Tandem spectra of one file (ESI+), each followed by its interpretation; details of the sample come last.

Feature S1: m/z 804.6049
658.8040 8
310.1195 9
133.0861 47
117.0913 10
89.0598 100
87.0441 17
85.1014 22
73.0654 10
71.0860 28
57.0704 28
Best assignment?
Peaks explained: 133.0861 C6H13O3+, 89.0598 C4H9O2+, 71.0860 C5H11+, 57.0704 C4H9+. C40H86NO14+; most likely C40H82O14 as [M+NH4]+. No structure assigned. Likely class: Organooxygen compounds. Confidence 0.92. Observed at 6.3 min.
Candidates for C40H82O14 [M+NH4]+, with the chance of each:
- 51% CCCCCCCCCCCCCCOCCOCCOCCOCCOCCOCCOCCOCCOCCOCCOCCOCCOCCO
- 49% not listed

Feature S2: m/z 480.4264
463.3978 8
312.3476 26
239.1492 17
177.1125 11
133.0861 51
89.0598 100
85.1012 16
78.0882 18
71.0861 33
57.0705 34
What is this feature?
C26H58NO6+; most likely C26H54O6 as [M+NH4]+. No structure assigned. Likely class: Organooxygen compounds. Confidence 0.95. Observed at 7.1 min.
Candidates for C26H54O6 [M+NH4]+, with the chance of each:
- 48% 2-[2-[2-[2-(2-hexadecoxyethoxy)ethoxy]ethoxy]ethoxy]ethanol, CCCCCCCCCCCCCCCCOCCOCCOCCOCCOCCO
- 52% not listed

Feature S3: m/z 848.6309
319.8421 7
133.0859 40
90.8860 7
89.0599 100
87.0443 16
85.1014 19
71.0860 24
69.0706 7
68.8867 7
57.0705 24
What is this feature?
C42H90NO15+; most likely C42H86O15 as [M+NH4]+. No structure assigned. Likely class: Organooxygen compounds. Confidence 0.94. Observed at 6.3 min.
Candidates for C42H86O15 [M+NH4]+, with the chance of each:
- 30% CCCCCCCCCCCCCCOCCOCCOCCOCCOCCOCCOCCOCCOCCOCCOCCOCCOCCOCCO
- 70% not listed

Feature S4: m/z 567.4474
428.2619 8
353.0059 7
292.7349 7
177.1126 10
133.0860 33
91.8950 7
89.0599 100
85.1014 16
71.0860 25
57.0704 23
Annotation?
Fragment formulas: 133.0860 C6H13O3+, 89.0599 C4H9O2+, 71.0860 C5H11+, 57.0704 C4H9+. C30H63O9+; most likely C30H62O9 as [M+H]+. No structure assigned. Likely class: Organooxygen compounds. Confidence 0.96. Observed at 6.5 min.
Candidates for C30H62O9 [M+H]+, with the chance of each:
- 51% CCCCCCCCCCCCCCOCCOCCOCCOCCOCCOCCOCCOCCO
- 49% not listed

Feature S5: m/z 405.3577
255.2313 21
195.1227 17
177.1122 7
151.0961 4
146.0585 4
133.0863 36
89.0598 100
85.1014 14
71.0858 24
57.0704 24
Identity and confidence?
Main product ions: 195.1227 C8H19O5+, 71.0858 C5H11+, 57.0704 C4H9+. The ion is C23H49O5+. Likely class: Organooxygen compounds. Confidence 0.97. Observed at 6.2 min.

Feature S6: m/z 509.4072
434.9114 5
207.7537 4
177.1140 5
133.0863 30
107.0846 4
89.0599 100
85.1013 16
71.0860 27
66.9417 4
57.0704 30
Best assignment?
Assigned ions: 85.1013 C6H13+, 71.0860 C5H11+, 57.0704 C4H9+. C27H57O8+; most likely C27H56O8 as [M+H]+. No structure assigned. Likely class: Organooxygen compounds. Confidence 0.97. Observed at 6.2 min.
Candidates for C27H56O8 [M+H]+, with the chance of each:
- 30% CCCCCCCCCCCCCOCCOCCOCCOCCOCCOCCOCCO
- 10% CC(C)CCCCCCCCCCOCCOCCOCCOCCOCCOCCOCCO
- 60% not listed

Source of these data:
Organism: Homo sapiens
MS platform: Q Exactive
Material: skin swab
Project: Pharm vs Control Skin study
Repository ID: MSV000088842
